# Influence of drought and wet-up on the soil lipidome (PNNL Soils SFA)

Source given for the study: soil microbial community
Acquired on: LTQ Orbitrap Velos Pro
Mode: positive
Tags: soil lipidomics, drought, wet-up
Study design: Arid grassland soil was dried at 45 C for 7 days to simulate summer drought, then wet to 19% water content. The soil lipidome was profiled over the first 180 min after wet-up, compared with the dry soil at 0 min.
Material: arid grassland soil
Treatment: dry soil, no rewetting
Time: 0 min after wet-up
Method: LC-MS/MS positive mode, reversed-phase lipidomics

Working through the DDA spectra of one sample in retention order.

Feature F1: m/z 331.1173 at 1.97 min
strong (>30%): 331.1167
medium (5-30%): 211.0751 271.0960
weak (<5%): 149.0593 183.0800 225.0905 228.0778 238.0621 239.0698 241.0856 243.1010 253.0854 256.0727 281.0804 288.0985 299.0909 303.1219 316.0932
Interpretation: Likely formula C18H18O6 ([M+H]+, ion C18H19O6+). Estimated probability 0.92.
Annotated peaks: 149.0593 C9H9O2+ | 183.0800 C13H11O+ | 211.0751 C14H11O2+ | 225.0905 C15H13O2+ | 228.0778 C14H12O3+• | 238.0621 C15H10O3+• | 239.0698 C15H11O3+ (loss of C3H8O3) | 241.0856 C15H13O3+ (loss of C3H6O3) | 243.1010 C15H15O3+ (loss of C3H4O3) | 253.0854 C16H13O3+ (loss of C2H6O3) | 256.0727 C15H12O4+• | 271.0960 C16H15O4+ (loss of C2H4O2) | 281.0804 C17H13O4+ (loss of CH6O2) | 288.0985 C16H16O5+• | 299.0909 C17H15O5+ (loss of CH4O) | 303.1219 C17H19O5+ (loss of CO) | 316.0932 C17H16O6+• | 331.1167 C18H19O6+ (precursor)
Ranked candidates for C18H18O6 [M+H]+: COc1cc(C(C=O)=Cc2cc(OC)c(O)c(OC)c2)ccc1O (in silico) 14% | Dehydrodiveratraldehyde, COc1cc(C=O)cc(-c2cc(C=O)cc(OC)c2OC)c1OC 5% | COc1cc(C#Cc2cc(OC)c(O)c(OC)c2)cc(OC)c1O 4% | COc1cc(C=C(C=O)c2cc(OC)c(O)c(OC)c2)ccc1O (in silico) 4% | something else 73%

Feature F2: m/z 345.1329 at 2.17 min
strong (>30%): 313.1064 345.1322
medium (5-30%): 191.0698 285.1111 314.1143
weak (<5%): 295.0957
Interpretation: Composition C19H21O6+; not identified further. Estimated probability 0.99.
Annotated peaks: 191.0698 C11H11O3+ | 285.1111 C17H17O4+ (loss of C2H4O2) | 295.0957 C18H15O4+ (loss of CH6O2) | 313.1064 C18H17O5+ (loss of CH4O) | 345.1322 C19H21O6+ (precursor)

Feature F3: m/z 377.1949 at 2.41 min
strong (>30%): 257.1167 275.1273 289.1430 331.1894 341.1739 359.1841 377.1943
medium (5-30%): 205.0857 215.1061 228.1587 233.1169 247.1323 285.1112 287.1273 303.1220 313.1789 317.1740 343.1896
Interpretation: Likely formula C21H28O6 ([M+H]+, ion C21H29O6+). Estimated probability 0.77.
Annotated peaks: 205.0857 C12H13O3+ | 215.1061 C14H15O2+ | 233.1169 C14H17O3+ | 247.1323 C15H19O3+ | 257.1167 C16H17O3+ | 275.1273 C16H19O4+ | 287.1273 C17H19O4+ (loss of C4H10O2) | 289.1430 C17H21O4+ (loss of C4H8O2) | 303.1220 C17H19O5+ (loss of C4H10O) | 313.1789 C20H25O3+ (loss of CH2O2 + H2O) | 317.1740 C19H25O4+ (loss of C2H4O2) | 331.1894 C20H27O4+ (loss of CH2O2) | 341.1739 C21H25O4+ (loss of 2 H2O) | 359.1841 C21H27O5+ (loss of H2O) | 377.1943 C21H29O6+ (precursor)

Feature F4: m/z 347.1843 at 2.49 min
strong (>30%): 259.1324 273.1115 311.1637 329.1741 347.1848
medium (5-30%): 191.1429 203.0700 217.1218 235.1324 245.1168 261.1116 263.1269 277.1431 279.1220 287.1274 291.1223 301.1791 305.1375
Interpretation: Composition C20H27O5+; not identified further. Estimated probability 0.99.
Annotated peaks: 191.1429 C13H19O+ | 203.0700 C12H11O3+ | 217.1218 C14H17O2+ | 235.1324 C14H19O3+ | 245.1168 C15H17O3+ | 259.1324 C16H19O3+ (loss of C4H8O2) | 261.1116 C15H17O4+ (loss of C5H10O) | 263.1269 C15H19O4+ (loss of C5H8O) | 273.1115 C16H17O4+ (loss of C4H10O) | 277.1431 C16H21O4+ (loss of C4H6O) | 279.1220 C15H19O5+ (loss of C5H8) | 287.1274 C17H19O4+ (loss of C3H8O) | 291.1223 C16H19O5+ (loss of C4H8) | 301.1791 C19H25O3+ (loss of CH2O2) | 305.1375 C17H21O5+ (loss of C3H6) | 311.1637 C20H23O3+ (loss of 2 H2O) | 329.1741 C20H25O4+ (loss of H2O) | 347.1848 C20H27O5+ (precursor)

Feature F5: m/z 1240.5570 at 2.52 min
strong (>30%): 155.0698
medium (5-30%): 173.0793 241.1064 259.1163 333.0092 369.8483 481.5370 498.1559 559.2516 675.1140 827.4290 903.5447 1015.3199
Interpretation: Likely formula C56H86O29 ([M+NH4]+, ion C56H90NO29+). Likely class: Carboxylic acids and derivatives. Estimated probability 0.90.
Annotated peaks: 155.0698 C8H11O3+ | 173.0793 C8H13O4+ | 241.1064 C12H17O5+ | 259.1163 C12H19O6+ | 333.0092 C11H9O12+ | 903.5447 C50H79O14+
Ranked candidates for C56H86O29 [M+NH4]+: CC(O)CC(=O)OC(C)CC(=O)OC(C)CC(=O)OC(C)CC(=O)OC(C)CC(=O)OC(C)CC(=O)OC(C)CC(=O)OC(C)CC(=O)OC(C)CC(=O)OC(C)CC(=O)OC(C)CC(=O)OC(C)CC(=O)OC(C)CC(=O)OC(C)CC(=O)O (in silico) 21% | something else 79%

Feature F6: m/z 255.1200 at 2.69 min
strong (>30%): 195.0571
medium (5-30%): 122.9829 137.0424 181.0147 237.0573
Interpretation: No confident match or formula.

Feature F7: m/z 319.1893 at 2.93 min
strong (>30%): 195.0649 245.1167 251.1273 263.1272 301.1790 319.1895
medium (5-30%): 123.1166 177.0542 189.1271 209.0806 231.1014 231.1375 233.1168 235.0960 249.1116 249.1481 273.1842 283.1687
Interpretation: Composition C19H27O4+; not identified further. Estimated probability 1.00.
Annotated peaks: 123.1166 C9H15+ | 177.0542 C10H9O3+ | 189.1271 C13H17O+ | 195.0649 C10H11O4+ | 209.0806 C11H13O4+ | 231.1014 C14H15O3+ (loss of C5H12O) | 231.1375 C15H19O2+ (loss of C4H8O2) | 233.1168 C14H17O3+ (loss of C5H10O) | 235.0960 C13H15O4+ (loss of C6H12) | 245.1167 C15H17O3+ (loss of C4H10O) | 249.1116 C14H17O4+ (loss of C5H10) | 249.1481 C15H21O3+ (loss of C4H6O) | 251.1273 C14H19O4+ (loss of C5H8) | 263.1272 C15H19O4+ (loss of C4H8) | 273.1842 C18H25O2+ (loss of CH2O2) | 283.1687 C19H23O2+ (loss of 2 H2O) | 301.1790 C19H25O3+ (loss of H2O) | 319.1895 C19H27O4+ (precursor)

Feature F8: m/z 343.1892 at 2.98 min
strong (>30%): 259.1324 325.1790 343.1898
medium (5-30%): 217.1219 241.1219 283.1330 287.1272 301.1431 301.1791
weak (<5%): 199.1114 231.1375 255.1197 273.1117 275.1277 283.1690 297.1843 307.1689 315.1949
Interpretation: Composition C21H27O4+; not identified further. Estimated probability 0.99.
Annotated peaks: 199.1114 C14H15O+ | 217.1219 C14H17O2+ | 231.1375 C15H19O2+ | 241.1219 C16H17O2+ | 259.1324 C16H19O3+ (loss of C5H8O) | 273.1117 C16H17O4+ (loss of C5H10) | 275.1277 C16H19O4+ (loss of C5H8) | 283.1330 C18H19O3+ (loss of C3H8O) | 283.1690 C19H23O2+ (loss of C2H4O2) | 287.1272 C17H19O4+ (loss of C4H8) | 297.1843 C20H25O2+ (loss of CH2O2) | 301.1431 C18H21O4+ (loss of C3H6) | 301.1791 C19H25O3+ (loss of C2H2O) | 307.1689 C21H23O2+ (loss of 2 H2O) | 315.1949 C20H27O3+ (loss of CO) | 325.1790 C21H25O3+ (loss of H2O) | 343.1898 C21H27O4+ (precursor)

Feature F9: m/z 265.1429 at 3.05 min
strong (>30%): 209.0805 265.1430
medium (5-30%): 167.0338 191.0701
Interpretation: Composition C15H21O4+; not identified further. Estimated probability 1.00.
Annotated peaks: 167.0338 C8H7O4+ (loss of C7H14) | 191.0701 C11H11O3+ (loss of C4H10O) | 209.0805 C11H13O4+ (loss of C4H8) | 265.1430 C15H21O4+ (precursor)

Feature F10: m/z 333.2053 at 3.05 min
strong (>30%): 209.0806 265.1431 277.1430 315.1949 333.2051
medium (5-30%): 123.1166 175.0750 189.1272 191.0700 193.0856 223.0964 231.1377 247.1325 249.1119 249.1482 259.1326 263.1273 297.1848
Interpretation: Composition C20H29O4+; not identified further. Estimated probability 1.00.
Annotated peaks: 123.1166 C9H15+ | 175.0750 C11H11O2+ | 189.1272 C13H17O+ | 191.0700 C11H11O3+ | 193.0856 C11H13O3+ | 209.0806 C11H13O4+ | 223.0964 C12H15O4+ | 231.1377 C15H19O2+ | 247.1325 C15H19O3+ (loss of C5H10O) | 249.1119 C14H17O4+ (loss of C6H12) | 249.1482 C15H21O3+ (loss of C5H8O) | 259.1326 C16H19O3+ (loss of C4H10O) | 263.1273 C15H19O4+ (loss of C5H10) | 265.1431 C15H21O4+ (loss of C5H8) | 277.1430 C16H21O4+ (loss of C4H8) | 297.1848 C20H25O2+ (loss of 2 H2O) | 315.1949 C20H27O3+ (loss of H2O) | 333.2051 C20H29O4+ (precursor)

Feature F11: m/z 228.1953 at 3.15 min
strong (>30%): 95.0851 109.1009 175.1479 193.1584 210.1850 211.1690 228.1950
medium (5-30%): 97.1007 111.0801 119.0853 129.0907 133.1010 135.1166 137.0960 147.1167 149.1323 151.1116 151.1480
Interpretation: Composition C13H26NO2+; not identified further. Likely class: Fatty Acyls. Estimated probability 1.00.
Annotated peaks: 95.0851 C7H11+ | 97.1007 C7H13+ | 109.1009 C8H13+ | 111.0801 C7H11O+ | 119.0853 C9H11+ | 129.0907 C7H13O2+ (loss of C6H13N) | 133.1010 C10H13+ (loss of C3H13NO2) | 135.1166 C10H15+ (loss of C3H11NO2) | 147.1167 C11H15+ (loss of C2H11NO2) | 149.1323 C11H17+ (loss of C2H9NO2) | 151.1116 C10H15O+ (loss of C3H11NO) | 151.1480 C11H19+ (loss of C2H7NO2) | 175.1479 C13H19+ (loss of 2 H2O + NH3) | 193.1584 C13H21O+ (loss of H2O + NH3) | 210.1850 C13H24NO+ (loss of H2O) | 211.1690 C13H23O2+ (loss of NH3) | 228.1950 C13H26NO2+ (precursor)

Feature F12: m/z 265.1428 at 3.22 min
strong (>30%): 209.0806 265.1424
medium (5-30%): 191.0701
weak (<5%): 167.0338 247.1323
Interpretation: Composition C15H21O4+; not identified further. Estimated probability 1.00.
Annotated peaks: 167.0338 C8H7O4+ (loss of C7H14) | 191.0701 C11H11O3+ (loss of C4H10O) | 209.0806 C11H13O4+ (loss of C4H8) | 247.1323 C15H19O3+ (loss of H2O) | 265.1424 C15H21O4+ (precursor)

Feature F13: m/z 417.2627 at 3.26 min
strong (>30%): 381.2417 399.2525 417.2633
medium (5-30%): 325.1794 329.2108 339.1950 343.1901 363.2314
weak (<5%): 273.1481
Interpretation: Composition C25H37O5+; not identified further. Estimated probability 0.98.
Annotated peaks: 273.1481 C17H21O3+ | 329.2108 C21H29O3+ (loss of C4H8O2) | 339.1950 C22H27O3+ (loss of C3H10O2) | 343.1901 C21H27O4+ (loss of C4H10O) | 363.2314 C25H31O2+ (loss of 3 H2O) | 381.2417 C25H33O3+ (loss of 2 H2O) | 399.2525 C25H35O4+ (loss of H2O) | 417.2633 C25H37O5+ (precursor)

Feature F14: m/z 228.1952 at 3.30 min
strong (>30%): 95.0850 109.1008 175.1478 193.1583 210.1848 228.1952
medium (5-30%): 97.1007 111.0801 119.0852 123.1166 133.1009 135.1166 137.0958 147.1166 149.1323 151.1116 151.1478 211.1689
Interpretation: Composition C13H26NO2+; not identified further. Likely class: Fatty Acyls. Estimated probability 1.00.
Annotated peaks: 95.0850 C7H11+ | 97.1007 C7H13+ | 109.1008 C8H13+ | 111.0801 C7H11O+ | 119.0852 C9H11+ | 123.1166 C9H15+ | 133.1009 C10H13+ (loss of C3H13NO2) | 135.1166 C10H15+ (loss of C3H11NO2) | 147.1166 C11H15+ (loss of C2H11NO2) | 149.1323 C11H17+ (loss of C2H9NO2) | 151.1116 C10H15O+ (loss of C3H11NO) | 151.1478 C11H19+ (loss of C2H7NO2) | 175.1478 C13H19+ (loss of 2 H2O + NH3) | 193.1583 C13H21O+ (loss of H2O + NH3) | 210.1848 C13H24NO+ (loss of H2O) | 211.1689 C13H23O2+ (loss of NH3) | 228.1952 C13H26NO2+ (precursor)

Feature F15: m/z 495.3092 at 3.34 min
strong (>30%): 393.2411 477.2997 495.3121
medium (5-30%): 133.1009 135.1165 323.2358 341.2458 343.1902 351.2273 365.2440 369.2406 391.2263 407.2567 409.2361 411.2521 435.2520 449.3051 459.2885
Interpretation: Unknown.

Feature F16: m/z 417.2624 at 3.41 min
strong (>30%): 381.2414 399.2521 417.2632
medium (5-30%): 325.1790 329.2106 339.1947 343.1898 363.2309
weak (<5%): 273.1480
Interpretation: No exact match. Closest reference: 12-Ketolithocholic acid, CC(CCC(=O)O)C1CCC2C3CCC4CC(O)CCC4(C)C3CC(=O)C12C ([M+H-H2O]+ 373.2737), shifted by +43.9898 (+CO2). Ion formula C25H37O5+. The formula is firmer than the structure.
Annotated peaks: 273.1480 C17H21O3+ | 329.2106 C21H29O3+ (loss of C4H8O2) | 363.2309 C25H31O2+ (loss of 3 H2O) | 381.2414 C25H33O3+ (loss of 2 H2O) | 399.2521 C25H35O4+ (loss of H2O) | 417.2632 C25H37O5+ (precursor)

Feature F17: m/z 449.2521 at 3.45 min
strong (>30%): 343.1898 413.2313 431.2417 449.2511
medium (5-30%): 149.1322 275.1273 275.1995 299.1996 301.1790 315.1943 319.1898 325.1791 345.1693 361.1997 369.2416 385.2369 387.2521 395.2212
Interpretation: Likely formula C25H36O7 ([M+H]+, ion C25H37O7+). Estimated probability 0.95.
Annotated peaks: 149.1322 C11H17+ | 275.1273 C16H19O4+ | 275.1995 C18H27O2+ | 299.1996 C20H27O2+ | 301.1790 C19H25O3+ | 315.1943 C20H27O3+ | 319.1898 C19H27O4+ | 343.1898 C21H27O4+ | 345.1693 C20H25O5+ | 361.1997 C21H29O5+ (loss of C4H8O2) | 369.2416 C24H33O3+ (loss of CH4O4) | 385.2369 C24H33O4+ (loss of CH2O2 + H2O) | 387.2521 C24H35O4+ (loss of CH2O3) | 395.2212 C25H31O4+ (loss of 3 H2O) | 413.2313 C25H33O5+ (loss of 2 H2O) | 431.2417 C25H35O6+ (loss of H2O) | 449.2511 C25H37O7+ (precursor)

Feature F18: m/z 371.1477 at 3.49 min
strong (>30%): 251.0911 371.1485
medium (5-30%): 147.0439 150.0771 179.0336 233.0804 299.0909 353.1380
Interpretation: Composition C21H23O6+; not identified further. Estimated probability 1.00.
Annotated peaks: 147.0439 C9H7O2+ | 179.0336 C9H7O4+ | 233.0804 C13H13O4+ | 251.0911 C13H15O5+ | 299.0909 C17H15O5+ (loss of C4H8O) | 353.1380 C21H21O5+ (loss of H2O) | 371.1485 C21H23O6+ (precursor)

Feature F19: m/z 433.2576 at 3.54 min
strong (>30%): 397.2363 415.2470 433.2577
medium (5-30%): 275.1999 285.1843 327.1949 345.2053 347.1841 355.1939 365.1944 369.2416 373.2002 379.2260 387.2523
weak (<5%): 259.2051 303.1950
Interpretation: Composition C25H37O6+; not identified further. Estimated probability 0.99.
Annotated peaks: 259.2051 C18H27O+ | 275.1999 C18H27O2+ | 285.1843 C19H25O2+ | 303.1950 C19H27O3+ | 327.1949 C21H27O3+ | 345.2053 C21H29O4+ (loss of C4H8O2) | 347.1841 C20H27O5+ (loss of C5H10O) | 365.1944 C20H29O6+ (loss of C5H8) | 369.2416 C24H33O3+ (loss of CH2O2 + H2O) | 373.2002 C22H29O5+ (loss of C3H8O) | 379.2260 C25H31O3+ (loss of 3 H2O) | 387.2523 C24H35O4+ (loss of CH2O2) | 397.2363 C25H33O4+ (loss of 2 H2O) | 415.2470 C25H35O5+ (loss of H2O) | 433.2577 C25H37O6+ (precursor)

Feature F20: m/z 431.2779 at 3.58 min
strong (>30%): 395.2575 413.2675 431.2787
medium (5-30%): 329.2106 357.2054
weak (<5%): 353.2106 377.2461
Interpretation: Composition C26H39O5+; not identified further. Estimated probability 1.00.
Annotated peaks: 329.2106 C21H29O3+ | 353.2106 C23H29O3+ (loss of C3H10O2) | 357.2054 C22H29O4+ (loss of C4H10O) | 377.2461 C26H33O2+ (loss of 3 H2O) | 395.2575 C26H35O3+ (loss of 2 H2O) | 413.2675 C26H37O4+ (loss of H2O) | 431.2787 C26H39O5+ (precursor)

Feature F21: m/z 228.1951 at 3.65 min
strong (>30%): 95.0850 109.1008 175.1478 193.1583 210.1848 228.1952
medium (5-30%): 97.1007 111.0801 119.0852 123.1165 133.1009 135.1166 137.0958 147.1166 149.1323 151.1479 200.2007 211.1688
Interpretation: Composition C13H26NO2+; not identified further. Likely class: Fatty Acyls. Estimated probability 1.00.
Annotated peaks: 95.0850 C7H11+ | 97.1007 C7H13+ | 109.1008 C8H13+ | 111.0801 C7H11O+ | 119.0852 C9H11+ | 123.1165 C9H15+ | 133.1009 C10H13+ (loss of C3H13NO2) | 135.1166 C10H15+ (loss of C3H11NO2) | 147.1166 C11H15+ (loss of C2H11NO2) | 149.1323 C11H17+ (loss of C2H9NO2) | 151.1479 C11H19+ (loss of C2H7NO2) | 175.1478 C13H19+ (loss of 2 H2O + NH3) | 193.1583 C13H21O+ (loss of H2O + NH3) | 200.2007 C12H26NO+ (loss of CO) | 210.1848 C13H24NO+ (loss of H2O) | 211.1688 C13H23O2+ (loss of NH3) | 228.1952 C13H26NO2+ (precursor)

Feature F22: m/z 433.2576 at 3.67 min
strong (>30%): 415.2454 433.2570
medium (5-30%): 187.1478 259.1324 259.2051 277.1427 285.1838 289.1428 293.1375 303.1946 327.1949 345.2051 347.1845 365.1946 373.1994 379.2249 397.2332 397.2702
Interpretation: Likely formula C25H36O6 ([M+H]+, ion C25H37O6+). Estimated probability 0.91.
Annotated peaks: 187.1478 C14H19+ | 259.1324 C16H19O3+ | 259.2051 C18H27O+ | 277.1427 C16H21O4+ | 285.1838 C19H25O2+ | 289.1428 C17H21O4+ | 293.1375 C16H21O5+ | 303.1946 C19H27O3+ | 327.1949 C21H27O3+ | 345.2051 C21H29O4+ (loss of C4H8O2) | 347.1845 C20H27O5+ (loss of C5H10O) | 365.1946 C20H29O6+ (loss of C5H8) | 373.1994 C22H29O5+ (loss of C3H8O) | 379.2249 C25H31O3+ (loss of 3 H2O) | 415.2454 C25H35O5+ (loss of H2O) | 433.2570 C25H37O6+ (precursor)
Ranked candidates for C25H36O6 [M+H]+: Colupdox a, CC(C)=CCC12CC(C(C)(C)O)OC1=C(CC1OC1(C)C)C(O)=C(C(=O)C(C)C)C2=O 23% | something else 77%

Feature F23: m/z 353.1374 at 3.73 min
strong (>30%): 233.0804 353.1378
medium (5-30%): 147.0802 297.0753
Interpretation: Likely formula C21H20O5 ([M+H]+, ion C21H21O5+). Estimated probability 0.92.
Annotated peaks: 147.0802 C10H11O+ | 233.0804 C13H13O4+ | 297.0753 C17H13O5+ (loss of C4H8) | 353.1378 C21H21O5+ (precursor)

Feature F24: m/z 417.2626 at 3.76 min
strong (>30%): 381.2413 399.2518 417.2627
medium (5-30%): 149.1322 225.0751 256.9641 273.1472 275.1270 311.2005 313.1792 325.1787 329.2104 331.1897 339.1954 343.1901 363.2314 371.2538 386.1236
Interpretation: Composition C25H37O5+; not identified further. Estimated probability 0.98.
Annotated peaks: 149.1322 C11H17+ | 225.0751 C11H13O5+ | 273.1472 C17H21O3+ | 275.1270 C16H19O4+ | 311.2005 C21H27O2+ | 313.1792 C20H25O3+ | 329.2104 C21H29O3+ (loss of C4H8O2) | 331.1897 C20H27O4+ (loss of C5H10O) | 339.1954 C22H27O3+ (loss of C3H10O2) | 343.1901 C21H27O4+ (loss of C4H10O) | 363.2314 C25H31O2+ (loss of 3 H2O) | 381.2413 C25H33O3+ (loss of 2 H2O) | 399.2518 C25H35O4+ (loss of H2O) | 417.2627 C25H37O5+ (precursor)

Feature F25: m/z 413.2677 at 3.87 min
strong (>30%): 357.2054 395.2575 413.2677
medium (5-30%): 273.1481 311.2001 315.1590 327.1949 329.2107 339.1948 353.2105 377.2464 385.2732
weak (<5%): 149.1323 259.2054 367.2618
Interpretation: Composition C26H37O4+; not identified further. Estimated probability 0.99.
Annotated peaks: 149.1323 C11H17+ | 259.2054 C18H27O+ | 273.1481 C17H21O3+ | 311.2001 C21H27O2+ | 315.1590 C19H23O4+ (loss of C7H14) | 327.1949 C21H27O3+ (loss of C5H10O) | 329.2107 C21H29O3+ (loss of C5H8O) | 339.1948 C22H27O3+ (loss of C4H10O) | 353.2105 C23H29O3+ (loss of C3H8O) | 357.2054 C22H29O4+ (loss of C4H8) | 367.2618 C25H35O2+ (loss of CH2O2) | 377.2464 C26H33O2+ (loss of 2 H2O) | 385.2732 C25H37O3+ (loss of CO) | 395.2575 C26H35O3+ (loss of H2O) | 413.2677 C26H37O4+ (precursor)

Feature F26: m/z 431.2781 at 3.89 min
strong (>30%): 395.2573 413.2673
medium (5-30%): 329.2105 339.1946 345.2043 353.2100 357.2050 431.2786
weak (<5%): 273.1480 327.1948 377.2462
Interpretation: Likely formula C26H38O5 ([M+H]+, ion C26H39O5+). Estimated probability 0.96.
Annotated peaks: 273.1480 C17H21O3+ | 327.1948 C21H27O3+ | 329.2105 C21H29O3+ | 345.2043 C21H29O4+ (loss of C5H10O) | 353.2100 C23H29O3+ (loss of C3H10O2) | 357.2050 C22H29O4+ (loss of C4H10O) | 377.2462 C26H33O2+ (loss of 3 H2O) | 395.2573 C26H35O3+ (loss of 2 H2O) | 413.2673 C26H37O4+ (loss of H2O) | 431.2786 C26H39O5+ (precursor)
Ranked candidates for C26H38O5 [M+H]+: CC(C)=CCC12CC3C(CC(C(C)(C)O)C3(C)C)(C(=O)C(C(=O)CC(C)C)=C1O)C2=O 18% | CCC(C)C(=O)C1=C(O)C23CC(C(C)(C)O)C(C)(C)C2CC(CC=C(C)C)(C1=O)C3=O 12% | CC(C)=CCC1(C)C(=O)C(C(=O)C(C)C)=C(O)C(C2CC3CCC2(C)OC3(C)C)=C1O 8% | something else 62%

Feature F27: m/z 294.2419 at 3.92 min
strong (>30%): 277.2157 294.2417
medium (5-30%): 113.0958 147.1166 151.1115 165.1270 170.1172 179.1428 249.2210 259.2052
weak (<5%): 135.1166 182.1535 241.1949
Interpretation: Composition C18H32NO2+; not identified further. Estimated probability 1.00.
Annotated peaks: 113.0958 C7H13O+ | 135.1166 C10H15+ | 147.1166 C11H15+ | 151.1115 C10H15O+ | 165.1270 C11H17O+ | 170.1172 C9H16NO2+ | 179.1428 C12H19O+ | 182.1535 C11H20NO+ | 241.1949 C18H25+ (loss of 2 H2O + NH3) | 249.2210 C17H29O+ (loss of CH3NO) | 259.2052 C18H27O+ (loss of H2O + NH3) | 277.2157 C18H29O2+ (loss of NH3) | 294.2417 C18H32NO2+ (precursor)

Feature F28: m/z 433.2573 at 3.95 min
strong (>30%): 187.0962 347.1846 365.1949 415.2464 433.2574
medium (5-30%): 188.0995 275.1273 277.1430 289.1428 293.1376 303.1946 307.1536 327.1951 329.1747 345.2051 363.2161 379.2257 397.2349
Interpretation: Composition C25H37O6+; not identified further. Estimated probability 1.00.
Annotated peaks: 187.0962 C9H15O4+ | 275.1273 C16H19O4+ | 277.1430 C16H21O4+ | 289.1428 C17H21O4+ | 293.1376 C16H21O5+ | 303.1946 C19H27O3+ | 307.1536 C17H23O5+ | 327.1951 C21H27O3+ | 329.1747 C20H25O4+ | 345.2051 C21H29O4+ (loss of C4H8O2) | 347.1846 C20H27O5+ (loss of C5H10O) | 363.2161 C21H31O5+ (loss of C4H6O) | 365.1949 C20H29O6+ (loss of C5H8) | 379.2257 C25H31O3+ (loss of 3 H2O) | 397.2349 C25H33O4+ (loss of 2 H2O) | 415.2464 C25H35O5+ (loss of H2O) | 433.2574 C25H37O6+ (precursor)

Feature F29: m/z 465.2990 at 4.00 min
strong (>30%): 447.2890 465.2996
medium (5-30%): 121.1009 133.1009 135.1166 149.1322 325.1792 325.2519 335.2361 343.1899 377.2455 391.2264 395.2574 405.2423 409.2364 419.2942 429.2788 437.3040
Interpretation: Composition C30H41O4+; not identified further. Estimated probability 0.92.
Annotated peaks: 121.1009 C9H13+ | 133.1009 C10H13+ | 135.1166 C10H15+ | 149.1322 C11H17+ | 325.1792 C21H25O3+ | 325.2519 C23H33O+ | 335.2361 C24H31O+ | 343.1899 C21H27O4+ | 377.2455 C26H33O2+ (loss of C4H8O2) | 391.2264 C26H31O3+ (loss of C4H10O) | 395.2574 C26H35O3+ (loss of C4H6O) | 405.2423 C27H33O3+ (loss of C3H8O) | 409.2364 C26H33O4+ (loss of C4H8) | 419.2942 C29H39O2+ (loss of CH2O2) | 429.2788 C30H37O2+ (loss of 2 H2O) | 437.3040 C29H41O3+ (loss of CO) | 447.2890 C30H39O3+ (loss of H2O) | 465.2996 C30H41O4+ (precursor)
